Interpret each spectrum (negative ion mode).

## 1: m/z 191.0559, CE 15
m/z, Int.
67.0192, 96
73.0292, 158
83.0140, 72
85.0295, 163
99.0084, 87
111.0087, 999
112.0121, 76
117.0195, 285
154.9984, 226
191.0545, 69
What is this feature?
The ion is C7H11O6-. Eluted at 48 s.
Peak formulas, by exact mass: 191.0545 = C7H11O6- precursor | 117.0195 = C4H5O4- (loss of C3H6O2) | 111.0087 = C5H3O3- (loss of C2H8O3) | 99.0084 = C4H3O3- (loss of C3H8O3) | 85.0295 = C4H5O2- | 83.0140 = C4H3O2- | 73.0292 = C3H5O2- | 67.0192 = C4H3O-

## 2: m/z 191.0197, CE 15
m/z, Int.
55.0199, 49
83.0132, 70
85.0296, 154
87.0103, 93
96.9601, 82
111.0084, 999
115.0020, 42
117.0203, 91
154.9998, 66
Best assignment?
C6H7O7-; most likely C6H8O7 as [M-H]-. No structure assigned. Eluted at 55 s.
Peak formulas, by exact mass: 117.0203 = C4H5O4- (loss of C2H2O3) | 111.0084 = C5H3O3- (loss of CH4O4) | 87.0103 = C3H3O3- | 85.0296 = C4H5O2- | 83.0132 = C4H3O2- | 55.0199 = C3H3O-
Structure candidates for C6H8O7 [M-H]-, most likely first: 0.24 Citric acid, O=C(O)CC(O)(CC(=O)O)C(=O)O | 0.10 2-(dioxiran-3-ylmethyl)-2-hydroxybutanedioic acid, O=C(O)CC(O)(CC1OO1)C(=O)O | 0.08 Glucaro-1,4-lactone, O=C1OC(C(O)C(=O)O)C(O)C1O | 0.05 Isocitric acid, O=C(O)CC(C(=O)O)C(O)C(=O)O | 0.53 something else

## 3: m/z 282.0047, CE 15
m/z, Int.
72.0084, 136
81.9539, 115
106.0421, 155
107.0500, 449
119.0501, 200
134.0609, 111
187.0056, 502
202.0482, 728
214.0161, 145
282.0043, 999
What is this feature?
The ion is C9H9NNaO6S-. Class: Carboxylic acids and derivatives. This ion alone may not settle the call. Eluted at 75 s.
Peak formulas, by exact mass: 282.0043 = C9H9NNaO6S- precursor | 202.0482 = C9H9NNaO3- (loss of SO3) | 134.0609 = C8H8NO- | 119.0501 = C8H7O- | 107.0500 = C7H7O- | 72.0084 = C2H2NO2-

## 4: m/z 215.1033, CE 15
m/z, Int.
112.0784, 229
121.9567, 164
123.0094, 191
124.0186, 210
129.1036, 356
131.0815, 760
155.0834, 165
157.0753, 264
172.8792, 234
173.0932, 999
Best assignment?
The ion is C9H15N2O4-. Eluted at 95 s.
Peak formulas, by exact mass: 173.0932 = C7H13N2O3- (loss of C2H2O) | 155.0834 = C7H11N2O2- (loss of C2H4O2) | 131.0815 = C5H11N2O2- (loss of C4H4O2) | 129.1036 = C6H13N2O- (loss of C3H2O3)

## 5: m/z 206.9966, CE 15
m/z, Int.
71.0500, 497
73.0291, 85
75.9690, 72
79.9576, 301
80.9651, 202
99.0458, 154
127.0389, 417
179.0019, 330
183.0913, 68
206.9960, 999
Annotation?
C6H7O6S-; most likely C6H8O6S as [M-H]-. No structure assigned. Eluted at 116 s.
Peak formulas, by exact mass: 206.9960 = C6H7O6S- precursor | 179.0019 = C5H7O5S- (loss of CO) | 127.0389 = C6H7O3- (loss of SO3) | 99.0458 = C5H7O2- | 80.9651 = HO3S- | 73.0291 = C3H5O2- | 71.0500 = C4H7O-
Structure candidates for C6H8O6S [M-H]-, most likely first: 0.10 furaneol sulfate, CC1=C(OS(=O)(=O)O)C(=O)C(C)O1 | 0.07 4.5-Dimethyl-3-hydroxy-2,5-dihydrofuran-2-one sulfate, CC1=C(OS(=O)(=O)O)C(=O)OC1C | 0.83 something else

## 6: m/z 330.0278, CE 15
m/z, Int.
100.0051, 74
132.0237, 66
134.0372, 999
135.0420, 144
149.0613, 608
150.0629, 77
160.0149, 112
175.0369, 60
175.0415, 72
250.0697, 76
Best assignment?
C12H12NO8S-; most likely C12H13NO8S as [M-H]-. No structure assigned. Eluted at 126 s.
Peak formulas, by exact mass: 175.0415 = C10H7O3- | 149.0613 = C9H9O2- | 100.0051 = C3H2NO3-

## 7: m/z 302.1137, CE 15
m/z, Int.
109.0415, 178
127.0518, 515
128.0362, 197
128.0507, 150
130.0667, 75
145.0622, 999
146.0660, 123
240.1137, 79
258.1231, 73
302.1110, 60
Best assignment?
C15H16N3O4-; most likely C15H17N3O4 as [M-H]-. No structure assigned. Class: Carboxylic acids and derivatives. Eluted at 152 s.
Peak formulas, by exact mass: 258.1231 = C14H16N3O2- (loss of CO2) | 240.1137 = C14H14N3O- (loss of CH2O3) | 145.0622 = C5H9N2O3- | 130.0667 = C9H8N- | 128.0507 = C9H6N- | 128.0362 = C5H6NO3- | 127.0518 = C5H7N2O2- | 109.0415 = C5H5N2O-
Structure candidates for C15H17N3O4 [M-H]-, most likely first: 0.52 NC(=O)CCC(NC(=O)Cc1cc2ccccc2[nH]1)C(=O)O | 0.14 indol-3-ylacetylglutamine, NC(=O)CCC(NC(=O)Cc1c[nH]c2ccccc12)C(=O)O | 0.34 something else

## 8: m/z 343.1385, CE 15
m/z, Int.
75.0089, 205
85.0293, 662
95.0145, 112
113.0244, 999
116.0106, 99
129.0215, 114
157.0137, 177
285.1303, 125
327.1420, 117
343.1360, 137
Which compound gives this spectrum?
C16H23O8-; most likely C16H24O8 as [M-H]-. No structure assigned. Eluted at 164 s.
Peak formulas, by exact mass: 157.0137 = C6H5O5- | 113.0244 = C5H5O3- | 95.0145 = C5H3O2- | 85.0293 = C4H5O2- | 75.0089 = C2H3O3-

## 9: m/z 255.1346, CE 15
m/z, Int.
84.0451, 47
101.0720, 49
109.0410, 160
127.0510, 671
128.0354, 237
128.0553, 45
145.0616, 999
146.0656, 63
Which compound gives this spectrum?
C12H19N2O4-; most likely C12H20N2O4 as [M-H]-. No structure assigned. Class: Carboxylic acids and derivatives. Eluted at 186 s.
Peak formulas, by exact mass: 145.0616 = C5H9N2O3- | 128.0354 = C5H6NO3- | 127.0510 = C5H7N2O2- | 109.0410 = C5H5N2O- | 101.0720 = C4H9N2O- | 84.0451 = C4H6NO-
Structure candidates for C12H20N2O4 [M-H]-, most likely first: 0.14 5-amino-2-(hept-3-enoylamino)-5-oxopentanoic acid, CCCC=CCC(=O)NC(CCC(N)=O)C(=O)O (in silico) | 0.11 N(2)-[(2E)-3-methylhex-2-enoyl]-glutamine, CCCC(C)=CC(=O)NC(CCC(N)=O)C(=O)O | 0.75 something else

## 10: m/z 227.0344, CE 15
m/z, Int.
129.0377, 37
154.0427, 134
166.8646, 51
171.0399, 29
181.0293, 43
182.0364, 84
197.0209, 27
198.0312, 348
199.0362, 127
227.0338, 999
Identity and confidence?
The ion is C13H7O4-. Eluted at 330 s.

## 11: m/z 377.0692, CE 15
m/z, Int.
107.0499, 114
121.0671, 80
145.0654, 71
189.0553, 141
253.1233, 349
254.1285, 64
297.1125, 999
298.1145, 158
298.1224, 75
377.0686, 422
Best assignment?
C18H17O7S-; most likely C18H18O7S as [M-H]-. No structure assigned. Eluted at 367 s.
Peak formulas, by exact mass: 377.0686 = C18H17O7S- precursor | 297.1125 = C18H17O4- (loss of SO3) | 253.1233 = C17H17O2- | 189.0553 = C11H9O3- | 145.0654 = C10H9O- | 121.0671 = C8H9O- | 107.0499 = C7H7O-
Structure candidates for C18H18O7S [M-H]-, most likely first: 0.39 Enterolactone 3''-sulfate, O=C1OCC(Cc2cccc(OS(=O)(=O)O)c2)C1Cc1cccc(O)c1 | 0.33 Enterolactone 3'-sulfate, O=C1OCC(Cc2cccc(O)c2)C1Cc1cccc(OS(=O)(=O)O)c1 | 0.28 something else

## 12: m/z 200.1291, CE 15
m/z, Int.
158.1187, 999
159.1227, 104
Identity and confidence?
C10H18NO3-; most likely C10H19NO3 as [M-H]-. No structure assigned. Eluted at 392 s.
Peak formulas, by exact mass: 158.1187 = C8H16NO2- (loss of C2H2O)
Structure candidates for C10H19NO3 [M-H]-, most likely first: 0.15 N-Acetylaminooctanoic acid, CCCCCCC(NC(C)=O)C(=O)O | 0.03 2-acetamido-6-methylheptanoic acid, CC(=O)NC(CCCC(C)C)C(=O)O | 0.82 something else

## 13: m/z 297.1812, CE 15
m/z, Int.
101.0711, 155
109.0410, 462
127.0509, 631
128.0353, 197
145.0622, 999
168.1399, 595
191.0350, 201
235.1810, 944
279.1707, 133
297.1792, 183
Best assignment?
Ion formula probably C15H25N2O4-. Eluted at 412 s.
Peak formulas, by exact mass: 297.1792 = C15H25N2O4- precursor | 279.1707 = C15H23N2O3- (loss of H2O) | 235.1810 = C14H23N2O- (loss of CH2O3) | 168.1399 = C10H18NO- | 145.0622 = C5H9N2O3- | 128.0353 = C5H6NO3- | 127.0509 = C5H7N2O2- | 109.0410 = C5H5N2O- | 101.0711 = C4H9N2O-

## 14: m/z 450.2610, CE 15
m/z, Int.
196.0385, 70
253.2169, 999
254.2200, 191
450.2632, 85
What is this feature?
lysophosphatidylethanolamine; LPE 16:1; C21H42NO7P; [M-H]-. Eluted at 501 s.
Peak formulas, by exact mass: 450.2632 = C21H41NO7P- precursor | 253.2169 = C16H29O2- | 196.0385 = C5H11NO5P-

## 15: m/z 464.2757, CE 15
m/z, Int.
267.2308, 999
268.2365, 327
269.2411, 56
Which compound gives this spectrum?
Lipid: LPE 17:1 (C22H44NO7P, [M-H]-). Eluted at 515 s.
Peak formulas, by exact mass: 267.2308 = C17H31O2-

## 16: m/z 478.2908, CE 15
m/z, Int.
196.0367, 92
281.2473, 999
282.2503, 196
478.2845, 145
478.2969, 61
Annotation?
LPE 18:1, C23H46NO7P, [M-H]-; lysophosphatidylethanolamine by its class-specific fragments. Double-bond position and branching are not determined. Eluted at 537 s.
Peak formulas, by exact mass: 478.2969 = C23H45NO7P- precursor | 281.2473 = C18H33O2- | 196.0367 = C5H11NO5P-

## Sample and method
Acquired on: Waters SYNAPT G2-S
